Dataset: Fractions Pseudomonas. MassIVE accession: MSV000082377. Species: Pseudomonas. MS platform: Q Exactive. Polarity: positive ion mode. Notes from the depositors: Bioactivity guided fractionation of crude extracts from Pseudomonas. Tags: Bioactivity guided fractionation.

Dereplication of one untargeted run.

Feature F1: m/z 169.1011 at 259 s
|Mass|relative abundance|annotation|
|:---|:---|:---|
|128.062|3||
|129.069|2|C10H9+|
|141.070|43|C11H9+|
|153.070|3|C12H9+|
|154.077|33|C12H10+•|
|167.085|2||
|169.101|100|precursor|
Result: Ion formula C13H13+; adduct and structure open.

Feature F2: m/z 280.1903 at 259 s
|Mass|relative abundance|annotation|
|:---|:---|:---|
|117.070|10|C9H9+|
|141.070|3||
|143.085|13|C11H11+|
|167.085|7|C13H11+|
|169.101|100|C13H13+|
|181.101|4|C14H13+|
|183.117|4||
|209.132|51|C16H17+|
|227.143|33|C16H19O+|
|245.153|5|C16H21O2+|
|263.164|14|C16H23O3+|
Result: Ion formula C16H26NO3+; adduct and structure open.

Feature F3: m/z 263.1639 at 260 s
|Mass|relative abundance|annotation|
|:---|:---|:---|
|117.070|10|C9H9+|
|141.070|5|C11H9+|
|143.085|16|C11H11+|
|167.085|6|C13H11+|
|169.101|100|C13H13+|
|181.101|5|C14H13+|
|183.117|3||
|209.132|29|C16H17+|
|227.143|9|C16H19O+|
Result: Ion formula C16H23O3+; adduct and structure open.

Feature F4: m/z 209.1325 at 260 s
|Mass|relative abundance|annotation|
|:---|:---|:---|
|79.054|2||
|81.070|3|C6H9+|
|84.960|12||
|93.070|3|C7H9+|
|102.970|2||
|117.070|67|C9H9+|
|129.069|4|C10H9+|
|143.085|5|C11H11+|
|143.997|3||
|153.070|3|C12H9+|
|167.085|29|C13H11+|
|168.093|3||
|181.101|33|C14H13+|
|194.109|14|C15H14+•|
|209.132|100|precursor|
Result: Best ion formula, uncertain: C16H17+.

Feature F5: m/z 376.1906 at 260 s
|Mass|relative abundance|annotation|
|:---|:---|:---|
|131.085|4|C10H11+|
|141.069|4||
|144.080|6|C10H10N+|
|145.085|5||
|183.117|14|C14H15+|
|197.132|5|C15H17+|
|225.127|6|C16H17O+|
|235.168|4||
|246.091|7|C17H12NO+|
|260.106|7|C18H14NO+|
|274.122|15|C19H16NO+|
|282.233|3||
|288.138|22|C20H18NO+|
|306.226|3||
|330.184|49|C23H24NO+|
|340.169|14|C24H22NO+|
|358.180|100|C24H24NO2+|
Result: C24H26NO3+; most likely C24H25NO3 as [M+H]+. No structure assigned.

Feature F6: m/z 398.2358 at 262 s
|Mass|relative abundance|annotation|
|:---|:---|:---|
|88.021|9|C3H6NS+|
|88.039|11|C3H6NO2+|
|134.027|100|C4H8NO2S+|
|155.016|17|C7H7O2S+|
|169.032|11|C8H9O2S+|
|191.107|4|C12H15O2+|
|211.078|27|C11H15O2S+|
|239.110|22|C13H19O2S+|
|295.172|50|C17H27O2S+|
|398.235|6|precursor|
Result: Best ion formula, uncertain: C21H36NO4S+.

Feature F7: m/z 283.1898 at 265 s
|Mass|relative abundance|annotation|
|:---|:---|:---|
|85.101|5|C6H13+|
|97.065|11|C6H9O+|
|111.044|4|C6H7O2+|
|153.091|31|C9H13O2+|
|155.106|4|C9H15O2+|
|209.190|9|C14H25O+|
|237.184|71|C15H25O2+|
|265.179|100|C16H25O3+|
Result: Ion formula C16H27O4+; adduct and structure open.

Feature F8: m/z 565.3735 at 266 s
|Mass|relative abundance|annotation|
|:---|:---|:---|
|153.091|12|C9H13O2+|
|209.189|3||
|237.185|29|C15H25O2+|
|265.179|100|C16H25O3+|
|283.190|16|C16H27O4+|
|565.371|13|precursor|
Result: Ion formula C32H53O8+; adduct and structure open.

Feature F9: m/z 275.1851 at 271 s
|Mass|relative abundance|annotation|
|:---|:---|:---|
|81.070|9|C6H9+|
|83.085|8|C6H11+|
|87.044|100|C4H7O2+|
|95.086|10|C7H11+|
|97.065|11|C6H9O+|
|105.055|19|C4H9O3+|
|107.085|16|C8H11+|
|131.085|22|C10H11+|
|135.117|57|C10H15+|
|141.070|13|C11H9+|
|153.127|77|C10H17O+|
|155.085|13||
|159.081|10|C11H11O+|
|171.138|16|C10H19O2+|
|179.085|9||
|197.097|23||
|215.107|25||
|257.116|13||
Result: C14H27O5+; most likely C14H26O5 as [M+H]+. No structure assigned.

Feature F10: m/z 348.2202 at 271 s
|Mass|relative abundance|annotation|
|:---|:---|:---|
|81.070|25|C6H9+|
|83.049|18|C5H7O+|
|83.086|40|C6H11+|
|95.085|30|C7H11+|
|97.101|35|C7H13+|
|107.085|21|C8H11+|
|109.101|27|C8H13+|
|111.044|36|C6H7O2+|
|111.117|25|C8H15+|
|121.101|36|C9H13+|
|135.116|49|C10H15+|
|149.132|18|C11H17+|
|191.179|100|C14H23+|
|199.151|46|C12H23S+|
|209.190|88|C14H25O+|
|227.200|25|C14H27O2+|
|238.216|53|C15H28NO+|
|331.193|60|C17H31O4S+|
Result: C17H34NO4S+; most likely C17H33NO4S as [M+H]+. No structure assigned.
Chance of each structure for C17H33NO4S [M+H]+: 0.19 CCCCCCCCCCCC(CC(=O)O)SCC(N)C(=O)O (in silico); 0.81 not listed

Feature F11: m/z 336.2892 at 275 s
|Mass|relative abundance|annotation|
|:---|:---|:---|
|88.112|4||
|137.060|7|C8H9O2+|
|165.091|12|C10H13O2+|
|221.154|12|C14H21O2+|
|249.185|100|C16H25O2+|
|295.130|4||
Result: Ion formula C21H38NO2+; adduct and structure open.

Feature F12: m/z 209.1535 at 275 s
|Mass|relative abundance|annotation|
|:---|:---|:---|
|111.044|45|C6H7O2+|
|123.044|5|C7H7O2+|
|153.091|100|C9H13O2+|
|167.106|25|C10H15O2+|
|209.153|70|precursor|
Result: Ion formula C13H21O2+; adduct and structure open.

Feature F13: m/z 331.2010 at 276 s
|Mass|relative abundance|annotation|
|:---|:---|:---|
|98.984|5||
|130.065|7|C9H8N+ indolylmethyl (quinolinium)|
|132.081|3|C9H10N+ from *Cc1c[nH]c2ccccc12|
|146.060|19|C9H8NO+|
|159.092|37|C10H11N2+ tryptophan immonium|
|188.070|100|C11H10NO2+ from *C(Cc1c[nH]c2ccccc12)C(=O)O|
|205.097|26|C11H13N2O2+ from *NC(Cc1c[nH]c2ccccc12)C(=O)O|
|285.195|6|C18H25N2O+|
Result: [M+H]+ of Trp-C8:0 (C19H26N2O3); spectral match. CCCCCCCC(=O)NC(Cc1c[nH]c2ccccc12)C(=O)O

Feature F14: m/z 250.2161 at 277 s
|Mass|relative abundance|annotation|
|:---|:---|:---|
|164.107|34|C10H14NO+|
|166.122|2|C10H16NO+|
|190.032|3||
|207.161|2||
|235.193|17|C15H25NO+•|
|250.216|100|precursor|
Result: C16H28NO+; most likely C16H27NO as [M+H]+. No structure assigned.

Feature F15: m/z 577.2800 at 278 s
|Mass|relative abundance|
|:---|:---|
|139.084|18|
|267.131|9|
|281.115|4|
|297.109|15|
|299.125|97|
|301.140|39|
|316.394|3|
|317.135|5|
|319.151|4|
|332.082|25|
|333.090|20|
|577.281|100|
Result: Unknown.

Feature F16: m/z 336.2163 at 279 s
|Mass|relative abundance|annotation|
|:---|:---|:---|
|91.054|4|C7H7+ benzyl/tropylium|
|95.085|3|C7H11+|
|119.049|8|C8H7O+|
|123.044|9|C7H7O2+|
|136.076|100|C8H10NO+ tyrosine immonium|
|147.044|7|C9H7O2+|
|165.054|61|C9H9O3+ from *C(Cc1ccc(O)cc1)C(=O)O|
|182.081|79|C9H12NO3+ from *NC(Cc1ccc(O)cc1)C(=O)O|
Result: C10:0 N-Acyl Tyrosine, C19H29NO4, [M+H]+, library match (level 2). SMILES CCCCCCCCCC(=O)NC(Cc1ccc(O)cc1)C(=O)O. Class: Carboxylic acids and derivatives.

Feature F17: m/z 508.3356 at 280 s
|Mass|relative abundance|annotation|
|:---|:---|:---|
|154.083|1||
|196.094|3|C8H15NNaO3+|
|263.173|1||
|278.209|2|C15H29NNaO2+|
|306.204|1||
|309.177|5|C14H26N2NaO4+|
|324.214|24||
|380.216|2|C17H31N3NaO5+|
|391.293|19|C21H40N2NaO3+|
|419.288|3||
|437.298|33|C22H42N2NaO5+|
|508.335|100|precursor|
Result: C25H47N3NaO6+; most likely C25H47N3O6 as [M+Na]+. No structure assigned.

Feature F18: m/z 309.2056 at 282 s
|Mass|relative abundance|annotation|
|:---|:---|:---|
|97.065|9|C6H9O+|
|109.101|6|C8H13+|
|111.044|6|C6H7O2+|
|119.085|6|C9H11+|
|123.044|5|C7H7O2+|
|151.112|6|C10H15O+|
|165.091|46|C10H13O2+|
|167.107|13|C10H15O2+|
|179.107|9|C11H15O2+|
|181.086|6|C10H13O3+|
|185.117|5|C10H17O3+|
|217.195|5|C16H25+|
|235.206|19|C16H27O+|
|245.189|5|C17H25O+|
|249.185|6|C16H25O2+|
|263.200|100|C17H27O2+|
|291.195|20|C18H27O3+|
|309.206|21|precursor|
Result: Best ion formula, uncertain: C18H29O4+.

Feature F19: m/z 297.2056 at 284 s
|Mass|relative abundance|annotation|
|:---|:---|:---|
|97.065|5|C6H9O+|
|111.044|4|C6H7O2+|
|111.080|7|C7H11O+|
|132.044|19||
|153.091|11|C9H13O2+|
|167.107|13|C10H15O2+|
|195.138|4|C12H19O2+|
|223.206|7|C15H27O+|
|251.200|65|C16H27O2+|
|279.195|100|C17H27O3+|
Result: C17H29O4+; most likely C17H28O4 as [M+H]+. No structure assigned.

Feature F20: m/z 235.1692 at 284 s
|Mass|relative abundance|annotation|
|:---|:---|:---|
|81.070|15|C6H9+|
|83.086|77|C6H11+|
|93.070|22|C7H9+|
|95.049|8|C6H7O+|
|95.085|29|C7H11+|
|105.070|10|C8H9+|
|111.080|45|C7H11O+|
|123.080|70|C8H11O+|
|125.096|14|C8H13O+|
|133.101|9|C10H13+|
|135.080|10|C9H11O+|
|137.096|8|C9H13O+|
|151.075|57|C9H11O2+|
|169.086|23||
|189.163|13|C14H21+|
|207.174|100|C14H23O+|
|217.159|11|C15H21O+|
|235.169|68|precursor|
Result: Ion formula C15H23O2+; adduct and structure open.

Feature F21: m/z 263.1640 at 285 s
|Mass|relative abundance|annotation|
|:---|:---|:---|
|91.054|35|C7H7+|
|93.070|23|C7H9+|
|117.070|100|C9H9+|
|129.070|58|C10H9+|
|131.085|67|C10H11+|
|143.085|68|C11H11+|
|145.101|33|C11H13+|
|157.101|53|C12H13+|
|161.096|19||
|167.085|20|C13H11+|
|175.112|77|C12H15O+|
|177.091|20|C11H13O2+|
|185.096|26|C13H13O+|
|185.132|39||
|199.148|21|C15H19+|
|209.132|59|C16H17+|
|227.143|45|C16H19O+|
|245.153|21|C16H21O2+|
Result: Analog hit: 4H-Tomentosin | C=C1C(=O)OC2CC(C)C(CCC(C)O)=CCC12 | [M+H]+ | delta +12.0000 | +C. Ion C16H23O3+, neutral C16H22O3. The scaffold is a hypothesis.

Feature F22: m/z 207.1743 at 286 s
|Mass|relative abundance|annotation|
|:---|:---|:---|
|81.070|29|C6H9+|
|93.070|7|C7H9+|
|95.049|10|C6H7O+|
|95.085|45|C7H11+|
|109.101|27|C8H13+|
|110.906|6||
|119.086|9|C9H11+|
|123.080|100|C8H11O+|
|135.116|8|C10H15+|
|137.060|20||
|137.096|12|C9H13O+|
|147.117|10|C11H15+|
|148.087|7||
|165.113|8||
|179.036|12||
|189.164|21|C14H21+|
|190.032|6||
|207.173|87|precursor|
Result: Ion formula C14H23O+; adduct and structure open.

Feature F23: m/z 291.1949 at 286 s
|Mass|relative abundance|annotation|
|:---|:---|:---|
|83.049|6|C5H7O+|
|85.101|2|C6H13+|
|100.021|2||
|137.059|7|C8H9O2+|
|151.075|7|C9H11O2+|
|161.059|3|C10H9O2+|
|163.075|6|C10H11O2+|
|165.091|5|C10H13O2+|
|179.106|21|C11H15O2+|
|189.091|6|C12H13O2+|
|207.101|2|C12H15O3+|
|221.153|5|C14H21O2+|
|222.022|8||
|235.169|7|C15H23O2+|
|247.169|10|C16H23O2+|
|263.200|43|C17H27O2+|
|273.185|18|C18H25O2+|
|291.195|100|precursor|
Result: Ion formula C18H27O3+; adduct and structure open.

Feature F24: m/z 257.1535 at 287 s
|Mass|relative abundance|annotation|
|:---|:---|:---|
|129.070|14|C10H9+|
|141.070|33|C11H9+|
|143.085|17|C11H11+|
|155.085|38|C12H11+|
|165.069|8||
|169.101|28|C13H13+|
|179.086|14|C14H11+|
|181.101|11|C14H13+|
|183.081|9|C13H11O+|
|183.117|51|C14H15+|
|193.101|5|C15H13+|
|197.096|22|C14H13O+|
|197.132|29|C15H17+|
|199.112|10|C14H15O+|
|207.116|34|C16H15+|
|225.127|100|C16H17O+|
|240.097|7||
|257.154|6|precursor|
Result: Ion formula C17H21O2+; adduct and structure open.

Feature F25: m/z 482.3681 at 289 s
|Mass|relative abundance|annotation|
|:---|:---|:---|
|81.070|12|C6H9+|
|97.065|6|C6H9O+|
|99.080|39|C6H11O+|
|101.096|11|C6H13O+|
|115.075|41|C6H11O2+|
|117.091|17|C6H13O2+|
|143.085|8|C11H11+|
|157.122|100|C9H17O2+|
|175.133|7|C9H19O3+|
|178.032|11||
|206.027|7||
|208.043|6||
|215.165|9|C12H23O3+|
Result: C24H52NO8+; most likely C24H48O8 as [M+NH4]+. No structure assigned.
Chance of each structure for C24H48O8 [M+NH4]+: 0.16 C=CCOCC(C)OCC(C)OCC(C)OCC(C)OCC(C)OCC(C)OCC(C)O (in silico); 0.05 1,5,9,13,17,21,25,29-octaoxacyclodotriacontane, C1COCCCOCCCOCCCOCCCOCCCOCCCOCCCOC1; 0.05 CCC(C)(C)C(=O)OCCCOCCCOCCCOCCCOCCCOCCCO; 0.74 not listed

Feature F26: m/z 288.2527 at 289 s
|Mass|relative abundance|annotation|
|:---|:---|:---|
|88.076|50|C4H10NO+|
|106.086|100|C4H12NO2+|
|227.200|24|C14H27O2+|
|270.242|4|C16H32NO2+|
|288.253|14|precursor|
Result: Lauryl diethanolamide, CCCCCCCCCCCC(=O)N(CCO)CCO or a close isomer (C16H33NO3, [M+H]+). Likely class: Fatty Acyls.
Chance of each structure for C16H33NO3 [M+H]+: 0.16 Lauryl diethanolamide, CCCCCCCCCCCC(=O)N(CCO)CCO; 0.84 not listed

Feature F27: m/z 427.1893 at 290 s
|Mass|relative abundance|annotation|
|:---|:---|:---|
|116.016|13|C4H6NOS+|
|144.011|4||
|162.022|3||
|176.070|3||
|196.097|8|C10H14NO3+|
|220.097|3||
|236.074|5|C12H14NO2S+|
|254.084|5|C12H16NO3S+|
|266.175|21|C15H24NO3+|
|278.179|5||
|281.107|3||
|291.182|6||
|306.151|14|C17H24NO2S+|
|324.162|100|C17H26NO3S+|
|352.158|12|C18H26NO4S+|
|381.184|8|C19H29N2O4S+|
|409.179|35|C20H29N2O5S+|
Result: C20H31N2O6S+; most likely C20H30N2O6S as [M+H]+. No structure assigned. Likely class: Carboxylic acids and derivatives.

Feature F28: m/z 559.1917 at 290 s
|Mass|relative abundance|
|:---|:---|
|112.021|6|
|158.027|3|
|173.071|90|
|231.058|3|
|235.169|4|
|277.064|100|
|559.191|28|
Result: Unassigned.

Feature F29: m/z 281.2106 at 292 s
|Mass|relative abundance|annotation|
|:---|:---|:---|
|81.070|8|C6H9+|
|93.070|5|C7H9+|
|95.086|5|C7H11+|
|97.065|13|C6H9O+|
|105.070|5|C8H9+|
|107.085|12|C8H11+|
|109.101|32|C8H13+|
|123.117|7|C9H15+|
|128.053|8||
|133.101|44|C10H13+|
|151.112|16|C10H15O+|
|169.122|38|C10H17O2+|
|190.032|6||
|197.154|5|C12H21O2+|
|221.190|7|C15H25O+|
|239.200|100|C15H27O2+|
|263.200|10|C17H27O2+|
|281.211|89|precursor|
Result: Ion formula C17H29O3+; adduct and structure open.
